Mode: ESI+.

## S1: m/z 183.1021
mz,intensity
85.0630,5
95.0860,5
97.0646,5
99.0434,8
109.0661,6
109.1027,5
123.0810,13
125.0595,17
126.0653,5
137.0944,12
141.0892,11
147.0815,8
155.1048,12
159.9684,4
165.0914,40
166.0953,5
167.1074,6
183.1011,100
Ion C10H15O3+, likely [M+H]+ of C10H14O3; structure open. (p = 0.92). Retention time: 1.9 min.
Peak assignments: 95.0860 = C7H11+ (C3H4O3 lost); 97.0646 = C6H9O+ (C4H6O2 lost); 99.0434 = C5H7O2+ (C5H8O lost); 123.0810 = C8H11O+ (C2H4O2 lost); 125.0595 = C7H9O2+ (C3H6O lost); 147.0815 = C10H11O+ (2 H2O lost); 165.0914 = C10H13O2+ (H2O lost); 183.1011 = precursor

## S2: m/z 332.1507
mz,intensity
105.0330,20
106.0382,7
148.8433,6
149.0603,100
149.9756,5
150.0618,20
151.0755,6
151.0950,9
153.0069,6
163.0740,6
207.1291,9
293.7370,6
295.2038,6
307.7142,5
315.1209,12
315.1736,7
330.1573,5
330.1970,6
Ion formula C18H22NO5+; adduct and structure open. (p = 0.93). Retention time: 9.6 min.
Peak assignments: 105.0330 = C7H5O+; 149.0603 = C9H9O2+ (C9H13NO3 lost); 151.0755 = C9H11O2+ (C9H11NO3 lost); 315.1209 = C18H19O5+ (NH3 lost)

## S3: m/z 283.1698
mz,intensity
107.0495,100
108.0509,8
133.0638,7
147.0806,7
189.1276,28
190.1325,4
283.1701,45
Ion formula C19H23O2+; adduct and structure open. (p = 1.00). Retention time: 4.4 min.
Possible structures for C19H24O3 [M+H-H2O]+ (probability): Centrolobol, Oc1ccc(CCCCC(O)CCc2ccc(O)cc2)cc1, p=0.10; other, p=0.90
Peak assignments: 107.0495 = C7H7O+ (C12H16O lost); 133.0638 = C9H9O+ (C10H14O lost); 147.0806 = C10H11O+ (C9H12O lost); 189.1276 = C13H17O+ (C6H6O lost); 283.1701 = precursor

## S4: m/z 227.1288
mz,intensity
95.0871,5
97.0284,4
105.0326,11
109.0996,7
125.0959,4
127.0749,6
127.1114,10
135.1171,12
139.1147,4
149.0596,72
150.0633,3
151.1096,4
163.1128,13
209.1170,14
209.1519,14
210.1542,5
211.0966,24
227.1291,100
Ion C12H19O4+, likely [M+H]+ of C12H18O4; structure open. (p = 0.87). Retention time: 3.7 min.
Peak assignments: 97.0284 = C5H5O2+ (C7H14O2 lost); 105.0326 = C7H5O+ (C5H14O3 lost); 125.0959 = C8H13O+ (C4H6O3 lost); 127.0749 = C7H11O2+ (C5H8O2 lost); 127.1114 = C8H15O+ (C4H4O3 lost); 135.1171 = C10H15+ (C2H4O4 lost); 149.0596 = C9H9O2+ (C3H10O2 lost); 163.1128 = C11H15O+ (CH2O2 + H2O lost); 209.1170 = C12H17O3+ (H2O lost); 211.0966 = C11H15O4+ (CH4 lost); 227.1291 = precursor

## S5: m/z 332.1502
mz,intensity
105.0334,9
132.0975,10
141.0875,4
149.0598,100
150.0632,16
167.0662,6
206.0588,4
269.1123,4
Ion formula C18H22NO5+; adduct and structure open. (p = 0.95). Retention time: 0.8 min.
Peak assignments: 105.0334 = C7H5O+; 149.0598 = C9H9O2+ (C9H13NO3 lost)

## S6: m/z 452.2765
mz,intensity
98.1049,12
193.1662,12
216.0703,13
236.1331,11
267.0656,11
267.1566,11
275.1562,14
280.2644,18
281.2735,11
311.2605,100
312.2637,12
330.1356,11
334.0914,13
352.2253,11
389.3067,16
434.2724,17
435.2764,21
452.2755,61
Level 3: LPE 16:1 | C21H42NO7P | [M+H]+. Retention time: 5.6 min.
Peak assignments: 280.2644 = C18H34NO+ (C3H9O6P lost); 352.2253 = C16H35NO5P+ (C5H8O2 lost); 452.2755 = precursor

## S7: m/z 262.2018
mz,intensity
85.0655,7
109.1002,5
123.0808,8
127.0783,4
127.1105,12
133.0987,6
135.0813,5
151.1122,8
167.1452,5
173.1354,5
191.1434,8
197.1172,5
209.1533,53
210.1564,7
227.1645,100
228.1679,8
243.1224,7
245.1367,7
Ion C13H28NO4+, likely [M+NH4]+ of C13H24O4; structure open. (p = 0.96). Retention time: 3.0 min.
Peak assignments: 85.0655 = C5H9O+ (C8H19NO3 lost); 109.1002 = C8H13+ (C5H15NO4 lost); 123.0808 = C8H11O+ (C5H17NO3 lost); 135.0813 = C9H11O+ (C4H17NO3 lost); 151.1122 = C10H15O+ (C3H13NO3 lost); 191.1434 = C13H19O+ (H9NO3 lost); 209.1533 = C13H21O2+ (2 H2O + NH3 lost); 227.1645 = C13H23O3+ (H2O + NH3 lost)

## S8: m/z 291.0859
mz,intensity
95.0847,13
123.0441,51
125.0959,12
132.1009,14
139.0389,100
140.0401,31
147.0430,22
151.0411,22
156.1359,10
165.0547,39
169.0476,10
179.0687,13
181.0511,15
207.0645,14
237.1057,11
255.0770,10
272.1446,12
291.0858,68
Ion formula C15H15O6+; adduct and structure open. Likely class: Flavonoids. (p = 1.00). Retention time: 2.0 min.
Possible structures for C15H14O6 [M+H]+ (probability): epicatechin, Oc1cc(O)c2c(c1)OC(c1ccc(O)c(O)c1)C(O)C2, p=0.24; 2-(2,3-dihydroxyphenyl)-3,4-dihydro-2H-chromene-3,5,7-triol, Oc1cc(O)c2c(c1)OC(c1cccc(O)c1O)C(O)C2, p=0.07; 3`,4,4`,5,7-Pentahydroxyflavan, Oc1cc(O)c2c(c1)OC(c1ccc(O)c(O)c1)CC2O, p=0.05; other, p=0.64
Peak assignments: 95.0847 = C7H11+ (C8H4O6 lost); 123.0441 = C7H7O2+ (C8H8O4 lost); 139.0389 = C7H7O3+ (C8H8O3 lost); 165.0547 = C9H9O3+ (C6H6O3 lost); 207.0645 = C11H11O4+ (C4H4O2 lost); 291.0858 = precursor

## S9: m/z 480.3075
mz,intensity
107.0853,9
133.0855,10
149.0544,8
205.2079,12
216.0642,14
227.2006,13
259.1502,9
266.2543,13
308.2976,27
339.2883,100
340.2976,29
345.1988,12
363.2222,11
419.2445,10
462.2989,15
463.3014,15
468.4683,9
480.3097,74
[M+H]+ of LPE 18:1, C23H46NO7P (rule-based lipid annotation). Double-bond position and branching are not determined. Retention time: 6.1 min.
Peak assignments: 107.0853 = C8H11+; 133.0855 = C6H13O3+; 227.2006 = C14H27O2+; 339.2883 = C21H39O3+ (C2H8NO4P lost); 462.2989 = C23H45NO6P+ (H2O lost); 480.3097 = precursor

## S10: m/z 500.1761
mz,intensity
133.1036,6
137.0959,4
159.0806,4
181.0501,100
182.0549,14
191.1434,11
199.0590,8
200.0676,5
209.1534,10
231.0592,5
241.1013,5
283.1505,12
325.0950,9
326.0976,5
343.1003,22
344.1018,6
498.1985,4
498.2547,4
Ion C22H30NO12+, likely [M+NH4]+ of C22H26O12; structure open. Likely class: Tannins. (p = 0.91). Retention time: 2.9 min.
Possible structures for C22H26O12 [M+NH4]+ (probability): 4-Hydroxy-2-methoxyphenol 1-O-(6-O-syringoyl)glucoside, COc1cc(O)ccc1OC1OC(COC(=O)c2cc(OC)c(O)c(OC)c2)C(O)C(O)C1O, p=0.23; COc1cc(OC2OC(COC(=O)c3cc(OC)c(O)c(OC)c3)C(O)C(O)C2O)ccc1O, p=0.12; other, p=0.65
Peak assignments: 137.0959 = C9H13O+; 159.0806 = C11H11O+; 181.0501 = C9H9O4+; 191.1434 = C13H19O+; 199.0590 = C9H11O5+; 209.1534 = C13H21O2+; 241.1013 = C19H13+; 343.1003 = C15H19O9+ (C7H11NO3 lost)

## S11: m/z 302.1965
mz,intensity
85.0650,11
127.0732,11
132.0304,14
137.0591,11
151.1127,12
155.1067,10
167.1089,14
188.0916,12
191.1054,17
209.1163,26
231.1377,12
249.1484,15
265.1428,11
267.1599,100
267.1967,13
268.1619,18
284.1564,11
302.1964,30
Ion formula C15H28NO5+; adduct and structure open. (p = 0.99). Retention time: 3.1 min.
Peak assignments: 85.0650 = C5H9O+; 137.0591 = C8H9O2+ (C7H19NO3 lost); 151.1127 = C10H15O+ (C5H13NO4 lost); 155.1067 = C9H15O2+ (C6H13NO3 lost); 188.0916 = C8H14NO4+ (C7H14O lost); 191.1054 = C12H15O2+ (C3H13NO3 lost); 209.1163 = C12H17O3+ (C3H11NO2 lost); 231.1377 = C15H19O2+ (H9NO3 lost); 249.1484 = C15H21O3+ (2 H2O + NH3 lost); 267.1599 = C15H23O4+ (H2O + NH3 lost); 302.1964 = precursor

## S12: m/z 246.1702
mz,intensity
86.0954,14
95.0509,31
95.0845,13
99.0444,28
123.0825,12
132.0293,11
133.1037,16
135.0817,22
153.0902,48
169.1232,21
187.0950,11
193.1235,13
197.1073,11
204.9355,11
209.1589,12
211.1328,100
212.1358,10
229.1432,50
Ion C12H24NO4+, likely [M+NH4]+ of C12H20O4; structure open. (p = 0.92). Retention time: 2.2 min.
Peak assignments: 95.0845 = C7H11+ (C5H13NO4 lost); 99.0444 = C5H7O2+ (C7H17NO2 lost); 153.0902 = C9H13O2+ (C3H11NO2 lost); 169.1232 = C10H17O2+ (C2H7NO2 lost); 193.1235 = C12H17O2+ (2 H2O + NH3 lost); 211.1328 = C12H19O3+ (H2O + NH3 lost); 229.1432 = C12H21O4+ (NH3 lost)

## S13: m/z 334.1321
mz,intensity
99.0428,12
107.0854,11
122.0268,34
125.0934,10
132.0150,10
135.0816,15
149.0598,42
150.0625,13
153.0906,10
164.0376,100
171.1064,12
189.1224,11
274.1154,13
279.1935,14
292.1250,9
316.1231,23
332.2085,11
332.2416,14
Ion formula C14H24NO6S+; adduct and structure open. Likely class: Carboxylic acids and derivatives. (p = 0.91). Retention time: 3.6 min.
Possible structures for C14H23NO6S [M+H]+ (probability): CC(=O)NC(CSC1CC(=O)OC1CCCCCO)C(=O)O, p=0.19; other, p=0.81
Peak assignments: 107.0854 = C8H11+; 122.0268 = C3H8NO2S+; 149.0598 = C9H9O2+ (C5H15NO4S lost); 153.0906 = C9H13O2+ (C5H11NO4S lost); 164.0376 = C5H10NO3S+ (C9H14O3 lost); 316.1231 = C14H22NO5S+ (H2O lost)

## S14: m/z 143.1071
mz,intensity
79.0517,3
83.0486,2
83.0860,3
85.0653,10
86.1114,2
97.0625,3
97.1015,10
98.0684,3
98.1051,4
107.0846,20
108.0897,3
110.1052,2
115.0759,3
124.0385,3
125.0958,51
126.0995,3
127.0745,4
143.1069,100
Ion C8H15O2+, likely [M+H]+ of C8H14O2; structure open. (p = 0.94). Retention time: 0.9 min.
Possible structures for C8H14O2 [M+H]+ (probability): gamma-Octanolactone, CCCCC1CCC(=O)O1, p=0.10; 3,6-Octanedione, CCC(=O)CCC(=O)CC, p=0.04; 6-methylheptane-2,5-dione, CC(=O)CCC(=O)C(C)C, p=0.04; 3-methylheptane-2,6-dione, CC(=O)CCC(C)C(C)=O, p=0.03; 2,5-Octanedione, CCCC(=O)CCC(C)=O, p=0.03; other, p=0.76
Peak assignments: 83.0486 = C5H7O+ (C3H8O lost); 83.0860 = C6H11+ (C2H4O2 lost); 85.0653 = C5H9O+ (C3H6O lost); 97.1015 = C7H13+ (CH2O2 lost); 107.0846 = C8H11+ (2 H2O lost); 115.0759 = C6H11O2+ (C2H4 lost); 125.0958 = C8H13O+ (H2O lost); 127.0745 = C7H11O2+ (CH4 lost); 143.1069 = precursor

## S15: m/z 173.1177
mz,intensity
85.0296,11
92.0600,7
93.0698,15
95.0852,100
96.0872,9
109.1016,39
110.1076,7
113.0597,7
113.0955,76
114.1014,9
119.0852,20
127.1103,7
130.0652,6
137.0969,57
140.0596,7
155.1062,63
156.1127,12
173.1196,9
Ion formula C9H17O3+; adduct and structure open. (p = 1.00). Retention time: 3.6 min.
Peak assignments: 93.0698 = C7H9+ (C2H8O3 lost); 95.0852 = C7H11+ (C2H6O3 lost); 109.1016 = C8H13+ (CH2O2 + H2O lost); 113.0597 = C6H9O2+ (C3H8O lost); 113.0955 = C7H13O+ (C2H4O2 lost); 119.0852 = C9H11+ (3 H2O lost); 137.0969 = C9H13O+ (2 H2O lost); 155.1062 = C9H15O2+ (H2O lost)

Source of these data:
Species: Homo sapiens
Acquired on: maXis
Preparation in this study: Swabs of body sites and surfboard extracted; C18 reversed-phase LC-MS in positive mode on a maXis QTOF.
This injection: method: C18 reversed phase, positive mode, maXis; material: skin swab: Mouth
Title: Surferbiome Ireland
